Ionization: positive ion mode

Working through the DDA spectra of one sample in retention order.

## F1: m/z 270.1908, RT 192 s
89.0596 = 66 C4H9O2+, 103.0752 = 100 C5H11O2+ (piece *CCOCCOC), 133.0856 = 45, 147.1013 = 30 C7H15O3+ (piece *CCOCCOCCOC), 165.1119 = 3, 177.1118 = 9 C8H17O4+ (loss of C3H11NO2), 209.1379 = 4, 253.1640 = 67 C11H25O6+ (loss of NH3)
-> Best structure, with high confidence: 2,5,8,11,14-Pentaoxahexadecan-16-ol, COCCOCCOCCOCCOCCO (C11H24O6, [M+NH4]+).
Structure candidates for C11H24O6 [M+NH4]+, most likely first: 0.95 2,5,8,11,14-Pentaoxahexadecan-16-ol, COCCOCCOCCOCCOCCO; 0.05 none of these

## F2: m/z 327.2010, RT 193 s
89.0596 = 100 C4H9O2+, 133.0857 = 56, 177.1119 = 11 C8H17O4+, 327.2012 = 8 C14H31O8+ precursor
-> The ion is C14H31O8+. Class: Organooxygen compounds.

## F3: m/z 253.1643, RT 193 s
89.0596 = 72 C4H9O2+, 103.0752 = 100 C5H11O2+, 133.0857 = 34, 147.1013 = 17 C7H15O3+, 177.1121 = 4 C8H17O4+ (loss of C3H8O2), 253.1618 = 11 C11H25O6+ precursor
-> The ion is C11H25O6+.

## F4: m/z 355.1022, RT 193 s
103.0388 = 15 C4H7O3+, 163.0387 = 5 C9H7O3+, 189.0546 = 5 C11H9O3+, 193.0490 = 8 C10H9O4+, 203.0693 = 4 C12H11O3+, 205.0493 = 100 C11H9O4+, 217.0496 = 9 C12H9O4+, 217.0853 = 3, 231.0648 = 19 C13H11O4+, 235.0598 = 89 C12H11O5+, 245.0803 = 14 C14H13O4+, 255.0649 = 4 C15H11O4+, 259.0594 = 50 C14H11O5+ (loss of C2H8O4), 271.0594 = 18 C15H11O5+ (loss of CH8O4), 273.0750 = 5 C15H13O5+ (loss of CH6O4), 273.1115 = 4, 283.0594 = 17 C16H11O5+ (loss of H8O4), 289.0699 = 23 C15H13O6+ (loss of CH6O3), 301.0703 = 21 C16H13O6+ (loss of 3 H2O), 313.1327 = 4, 319.0806 = 15 C16H15O7+ (loss of 2 H2O), 319.1194 = 4, 320.1146 = 4, 337.0912 = 8 C16H17O8+ (loss of H2O), 337.1350 = 5, 338.1231 = 5, 355.0992 = 7 C16H19O9+ precursor
-> The ion is C16H19O9+.

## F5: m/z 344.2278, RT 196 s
87.0439 = 3, 89.0596 = 100 C4H9O2+ (piece *CCOCCO), 133.0857 = 69, 177.1119 = 18 C8H17O4+ (piece *CCOCCOCCOCCO), 239.1486 = 3, 283.1745 = 4, 327.2006 = 36 C14H31O8+ (loss of NH3)
-> Best structure, with high confidence: heptaethylene glycol, OCCOCCOCCOCCOCCOCCOCCO (C14H30O8, [M+NH4]+).
Structure candidates for C14H30O8 [M+NH4]+, most likely first: 0.96 heptaethylene glycol, OCCOCCOCCOCCOCCOCCOCCO; 0.04 none of these

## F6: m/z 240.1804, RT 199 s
89.0596 = 8 C4H9O2+ (piece *COCCOC), 103.0752 = 100 C5H11O2+ (piece *CCOCCOC), 133.0857 = 4, 147.1013 = 86 C7H15O3+ (piece *CCOCCOCCOC), 165.1119 = 6 C7H17O4+ (piece *OCCOCCOCCOC), 205.1429 = 5 C10H21O4+ (loss of H2O + NH3), 222.1115 = 3, 223.1538 = 49 C10H23O5+ (loss of NH3)
-> Best structure, with high confidence: Tetraglyme, COCCOCCOCCOCCOC (C10H22O5, [M+NH4]+).
Structure candidates for C10H22O5 [M+NH4]+, most likely first: 0.95 Tetraglyme, COCCOCCOCCOCCOC; 0.05 none of these

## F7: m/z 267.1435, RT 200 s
75.0442 = 12 C3H7O2+, 81.0699 = 4, 87.0440 = 16 C4H7O2+, 89.0596 = 59 C4H9O2+, 97.0647 = 6 C6H9O+, 99.0437 = 4, 99.0802 = 4 C6H11O+, 103.0388 = 62 C4H7O3+, 103.0752 = 100 C5H11O2+, 107.0701 = 4, 109.0647 = 4 C7H9O+, 113.0594 = 5 C6H9O2+, 115.0751 = 11 C6H11O2+, 117.0544 = 13 C5H9O3+, 119.0853 = 4, 131.0701 = 4 C6H11O3+, 133.0857 = 38, 147.1013 = 32 C7H15O3+, 161.0958 = 5, 177.1117 = 8 C8H17O4+ (loss of C3H6O3), 189.0898 = 4, 195.1224 = 28 C8H19O5+ (loss of C3H4O2), 203.0694 = 4, 203.1047 = 4, 231.1486 = 5, 249.1127 = 4, 249.1647 = 5, 250.1064 = 4
-> Likely formula C11H22O7 ([M+H]+, ion C11H23O7+).

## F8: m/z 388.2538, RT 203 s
87.0440 = 5 C4H7O2+, 89.0595 = 100 C4H9O2+ (piece *CCOCCO), 133.0856 = 72, 177.1117 = 21 C8H17O4+ (piece *CCOCCOCCOCCO), 221.1378 = 3, 283.1740 = 3, 327.2005 = 3, 371.2267 = 26 C16H35O9+ (loss of NH3)
-> Best structure, with high confidence: Octaethylene glycol, OCCOCCOCCOCCOCCOCCOCCOCCO (C16H34O9, [M+NH4]+).
Structure candidates for C16H34O9 [M+NH4]+, most likely first: 0.91 Octaethylene glycol, OCCOCCOCCOCCOCCOCCOCCOCCO; 0.09 none of these

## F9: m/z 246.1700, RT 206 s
93.0697 = 11 C7H9+, 95.0489 = 57 C6H7O+, 95.0853 = 11 C7H11+, 99.0438 = 100 C5H7O2+, 107.0853 = 6 C8H11+, 109.0646 = 39 C7H9O+, 109.1009 = 4, 111.0802 = 6 C7H11O+, 119.0852 = 6 C9H11+, 123.0801 = 12 C8H11O+, 133.1009 = 21, 135.0801 = 50 C9H11O+, 147.0801 = 6 C10H11O+ (loss of C2H13NO3), 151.0752 = 8 C9H11O2+ (loss of C3H13NO2), 151.1114 = 31 C10H15O+ (loss of C2H9NO3), 153.0907 = 60 C9H13O2+ (loss of C3H11NO2), 165.0907 = 15 C10H13O2+ (loss of C2H11NO2), 169.0855 = 4, 169.1219 = 49 C10H17O2+ (loss of C2H7NO2), 175.1114 = 23 C12H15O+ (loss of H9NO3), 183.1013 = 7 C10H15O3+ (loss of C2H9NO), 193.0856 = 21, 193.1218 = 45 C12H17O2+ (loss of 2 H2O + NH3), 211.0967 = 32, 211.1323 = 72 C12H19O3+ (loss of H2O + NH3), 228.0651 = 11, 229.1070 = 13, 229.1423 = 7 C12H21O4+ (loss of NH3)
-> Likely formula C12H20O4 ([M+NH4]+, ion C12H24NO4+).
Structure candidates for C12H20O4 [M+NH4]+, most likely first: 0.11 CC(=O)CCC(=O)CCCCCCC(=O)O (in silico); 0.89 none of these

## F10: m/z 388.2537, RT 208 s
87.0440 = 4, 89.0596 = 100 C4H9O2+ (piece *CCOCCO), 133.0856 = 71, 177.1118 = 22 C8H17O4+ (piece *CCOCCOCCOCCO), 221.1381 = 3, 283.1740 = 3, 371.2268 = 27 C16H35O9+ (loss of NH3)
-> Best structure, with high confidence: Octaethylene glycol, OCCOCCOCCOCCOCCOCCOCCOCCO (C16H34O9, [M+NH4]+).
Structure candidates for C16H34O9 [M+NH4]+, most likely first: 0.91 Octaethylene glycol, OCCOCCOCCOCCOCCOCCOCCOCCO; 0.09 none of these

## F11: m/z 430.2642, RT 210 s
87.0440 = 100 C4H7O2+, 89.0596 = 36 C4H9O2+, 95.0489 = 6 C6H7O+, 99.0438 = 4, 103.0388 = 24 C4H7O3+, 113.0595 = 15 C6H9O2+, 131.0701 = 19 C6H11O3+, 133.0857 = 23, 136.0616 = 4, 139.0388 = 7 C7H7O3+, 147.0646 = 4, 175.0965 = 5 C8H15O4+, 177.1118 = 8 C8H17O4+, 204.1244 = 5, 219.1225 = 4 C10H19O5+, 285.1116 = 4, 303.1220 = 6, 313.1062 = 5, 331.1172 = 10, 349.1284 = 11, 359.1122 = 6, 359.1497 = 4, 367.1394 = 4, 377.1225 = 12, 377.1610 = 5, 385.2069 = 7 C16H33O10+ (loss of C2H7N), 395.1333 = 16, 413.1477 = 5
-> Likely formula C18H36O10 ([M+NH4]+, ion C18H40NO10+).

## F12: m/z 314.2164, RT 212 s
85.0648 = 4, 87.0439 = 3, 89.0596 = 67 C4H9O2+, 103.0751 = 100 C5H11O2+, 133.0856 = 45, 147.1013 = 28 C7H15O3+, 177.1118 = 12, 193.1194 = 4, 261.1115 = 3, 279.1218 = 4, 297.1898 = 48 C13H29O7+ (loss of NH3)
-> Likely formula C13H28O7 ([M+NH4]+, ion C13H32NO7+).
Structure candidates for C13H28O7 [M+NH4]+, most likely first: 0.46 hexaethylene glycol monomethyl ether, COCCOCCOCCOCCOCCOCCO; 0.54 none of these

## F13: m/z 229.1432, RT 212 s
93.0697 = 7 C7H9+, 95.0489 = 74 C6H7O+, 95.0853 = 6 C7H11+, 99.0438 = 100 C5H7O2+, 107.0853 = 4, 109.0646 = 29 C7H9O+, 109.1010 = 3, 111.0802 = 4 C7H11O+, 123.0801 = 3, 133.1009 = 8, 135.0801 = 15 C9H11O+ (loss of C3H10O3), 151.1115 = 17 C10H15O+ (loss of C2H6O3), 153.0907 = 28 C9H13O2+ (loss of C3H8O2), 165.0907 = 4, 169.1220 = 36 C10H17O2+ (loss of C2H4O2), 175.1113 = 4 C12H15O+ (loss of 3 H2O), 193.1219 = 4 C12H17O2+ (loss of 2 H2O), 211.1323 = 12 C12H19O3+ (loss of H2O)
-> Likely formula C12H20O4 ([M+H]+, ion C12H21O4+).

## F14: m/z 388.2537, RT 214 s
87.0439 = 4 C4H7O2+, 89.0596 = 100 C4H9O2+ (piece *CCOCCO), 133.0856 = 71, 177.1118 = 21 C8H17O4+ (piece *CCOCCOCCOCCO), 221.1378 = 3, 327.2009 = 3, 371.2268 = 28 C16H35O9+ (loss of NH3)
-> Best structure, with high confidence: Octaethylene glycol, OCCOCCOCCOCCOCCOCCOCCOCCO (C16H34O9, [M+NH4]+). Class: Organooxygen compounds.
Structure candidates for C16H34O9 [M+NH4]+, most likely first: 0.92 Octaethylene glycol, OCCOCCOCCOCCOCCOCCOCCOCCO; 0.08 none of these

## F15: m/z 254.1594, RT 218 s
87.0439 = 10 C4H7O2+, 89.0595 = 13 C4H9O2+, 103.0387 = 62 C4H7O3+, 103.0751 = 35 C5H11O2+, 117.0907 = 100 C6H13O2+, 131.0700 = 5 C6H11O3+, 135.1012 = 6 C6H15O3+, 147.1012 = 57 C7H15O3+, 163.0963 = 8 C7H15O4+ (loss of C3H9NO2), 165.1118 = 8 C7H17O4+ (loss of C3H7NO2), 179.1274 = 19 C8H19O4+ (loss of C2H5NO2), 191.1272 = 3, 236.0907 = 3, 236.1267 = 3, 237.1327 = 30 C10H21O6+ (loss of NH3)
-> Likely formula C10H20O6 ([M+NH4]+, ion C10H24NO6+).

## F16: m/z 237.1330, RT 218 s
87.0440 = 64 C4H7O2+, 89.0596 = 26 C4H9O2+, 95.0490 = 8 C6H7O+, 103.0388 = 91 C4H7O3+, 103.0752 = 50 C5H11O2+, 105.0697 = 8 C8H9+, 107.0852 = 9 C8H11+, 109.0645 = 9 C7H9O+, 117.0908 = 100 C6H13O2+, 119.0854 = 8 C9H11+, 131.0701 = 9 C6H11O3+, 131.0851 = 10, 135.0801 = 11 C9H11O+, 145.1009 = 10, 147.1012 = 32 C7H15O3+ (loss of C3H6O3), 149.0959 = 13, 159.0803 = 9, 159.1166 = 8, 163.0750 = 10, 173.0955 = 16, 177.0902 = 21, 191.0688 = 11, 191.1057 = 19, 192.1013 = 8, 219.0291 = 16, 219.0654 = 9, 219.1021 = 18, 219.1505 = 8
-> Likely formula C10H20O6 ([M+H]+, ion C10H21O6+). Class: Carboxylic acids and derivatives.

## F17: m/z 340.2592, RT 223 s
81.0699 = 56 C6H9+, 91.0389 = 6 C3H7O3+, 96.0806 = 13 C6H10N+, 99.0803 = 75 C6H11O+, 103.0388 = 6 C4H7O3+, 113.1071 = 7 C6H13N2+, 114.0912 = 12 C6H12NO+, 115.0751 = 8 C6H11O2+, 119.0337 = 14, 127.0751 = 100 C7H11O2+, 137.0442 = 7, 147.0439 = 8 C9H7O2+, 148.0471 = 9, 187.0961 = 14, 209.1645 = 30 C12H21N2O+, 227.1752 = 12 C12H23N2O2+, 259.0966 = 6, 277.1070 = 6, 287.0908 = 7, 287.1266 = 6, 304.1189 = 6, 305.1018 = 14, 305.1379 = 8, 322.1282 = 12, 322.2478 = 58 C18H32N3O2+ (loss of H2O), 323.1125 = 8, 323.1499 = 7, 340.2567 = 55 C18H34N3O3+ precursor
-> Ion formula probably C18H34N3O3+.

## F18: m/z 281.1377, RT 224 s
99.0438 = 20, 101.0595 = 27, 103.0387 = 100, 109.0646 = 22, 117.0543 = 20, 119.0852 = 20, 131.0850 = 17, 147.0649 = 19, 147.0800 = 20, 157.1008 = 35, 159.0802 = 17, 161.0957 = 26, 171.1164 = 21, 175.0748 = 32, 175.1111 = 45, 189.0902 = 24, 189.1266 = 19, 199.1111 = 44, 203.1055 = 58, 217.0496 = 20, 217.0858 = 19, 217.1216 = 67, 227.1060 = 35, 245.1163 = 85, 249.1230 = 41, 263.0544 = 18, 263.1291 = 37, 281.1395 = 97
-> No confident match or formula.

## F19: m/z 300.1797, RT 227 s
95.0489 = 8 C6H7O+, 119.0853 = 10 C9H11+, 135.0802 = 18 C9H11O+, 145.1010 = 10, 147.0801 = 8 C10H11O+, 157.1010 = 8 C12H13+, 159.0803 = 10 C11H11O+, 159.1167 = 10, 161.0958 = 12 C11H13O+, 165.0907 = 9 C10H13O2+, 173.0959 = 9 C12H13O+, 173.1322 = 9 C13H17+, 175.0751 = 19, 175.1113 = 12 C12H15O+, 187.1114 = 15 C13H15O+, 201.1271 = 17 C14H17O+ (loss of CH9NO4), 203.1062 = 19 C13H15O2+ (loss of C2H11NO3), 211.1115 = 9 C15H15O+ (loss of H11NO4), 217.1220 = 11 C14H17O2+ (loss of CH9NO3), 219.1024 = 9, 219.1382 = 13 C14H19O2+ (loss of CH7NO3), 229.1219 = 16 C15H17O2+ (loss of H9NO3), 247.0957 = 9, 247.1323 = 48 C15H19O3+ (loss of 2 H2O + NH3), 265.1071 = 16, 265.1427 = 100 C15H21O4+ (loss of H2O + NH3), 283.1163 = 11, 300.1830 = 9 C15H26NO5+ precursor
-> Likely formula C15H22O5 ([M+NH4]+, ion C15H26NO5+).

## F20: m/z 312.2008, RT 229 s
87.0440 = 100 C4H7O2+, 89.0595 = 11 C4H9O2+, 99.0439 = 7 C5H7O2+, 103.0388 = 12 C4H7O3+, 103.0752 = 9 C5H11O2+, 117.0544 = 7 C5H9O3+, 131.0700 = 10 C6H11O3+, 133.0857 = 5, 157.0859 = 3, 175.0962 = 25, 263.1482 = 6 C12H23O6+ (loss of CH7NO), 267.1796 = 5 C12H27O6+ (loss of CH3NO), 277.1064 = 3, 280.1745 = 4 C12H26NO6+ (loss of CH4O), 312.2007 = 11 C13H30NO7+ precursor
-> Likely formula C13H26O7 ([M+NH4]+, ion C13H30NO7+).
Structure candidates for C13H26O7 [M+NH4]+, most likely first: 0.18 COCCOCCOCCOCCOCCOC(C)=O; 0.07 2-methoxy-1,4,7,10,13,16-hexaoxacyclooctadecane, COC1COCCOCCOCCOCCOCCO1; 0.03 COCCOCCOCCOCCOCCOCC=O; 0.72 none of these

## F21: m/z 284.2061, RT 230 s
89.0596 = 52 C4H9O2+, 103.0751 = 100 C5H11O2+, 117.0907 = 52 C6H13O2+, 133.0856 = 33, 147.1013 = 52 C7H15O3+, 161.1169 = 11, 165.1120 = 5 C7H17O4+, 177.1118 = 6, 267.1795 = 68 C12H27O6+ (loss of NH3)
-> Likely formula C12H26O6 ([M+NH4]+, ion C12H30NO6+). Class: Organooxygen compounds.
Structure candidates for C12H26O6 [M+NH4]+, most likely first: 0.05 CC(CO)OCC(C)OCCOCCOCCO (in silico); 0.05 CC(O)COC(C)COCCOCCOCCO (in silico); 0.03 COCCOCCOCCOCCOC(C)CO; 0.87 none of these

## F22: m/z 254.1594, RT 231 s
84.0557 = 5, 87.0439 = 6 C4H7O2+, 103.0752 = 60 C5H11O2+, 117.0544 = 100 C5H9O3+, 117.0908 = 10 C6H13O2+, 119.0852 = 4 C9H11+, 147.1014 = 4 C7H15O3+, 149.0959 = 5, 177.0906 = 5, 190.0840 = 6, 191.1062 = 7, 194.0788 = 5, 194.1157 = 5, 208.0954 = 11, 208.1315 = 5, 209.1304 = 4, 218.0814 = 4, 218.1171 = 5, 219.0654 = 6, 219.1010 = 9, 222.0755 = 5, 222.1109 = 6, 236.0918 = 29, 236.1290 = 17, 236.1650 = 6, 237.1119 = 11, 237.1328 = 10 C10H21O6+ (loss of NH3), 237.1690 = 8
-> Likely formula C10H20O6 ([M+NH4]+, ion C10H24NO6+).
Structure candidates for C10H20O6 [M+NH4]+, most likely first: 0.18 methyl 2-[2-[2-(2-methoxyethoxy)ethoxy]ethoxy]acetate, COCCOCCOCCOCC(=O)OC; 0.08 2-[2-(2-methoxyethoxy)ethoxy]ethyl 2-methoxyacetate, COCCOCCOCCOC(=O)COC; 0.74 none of these
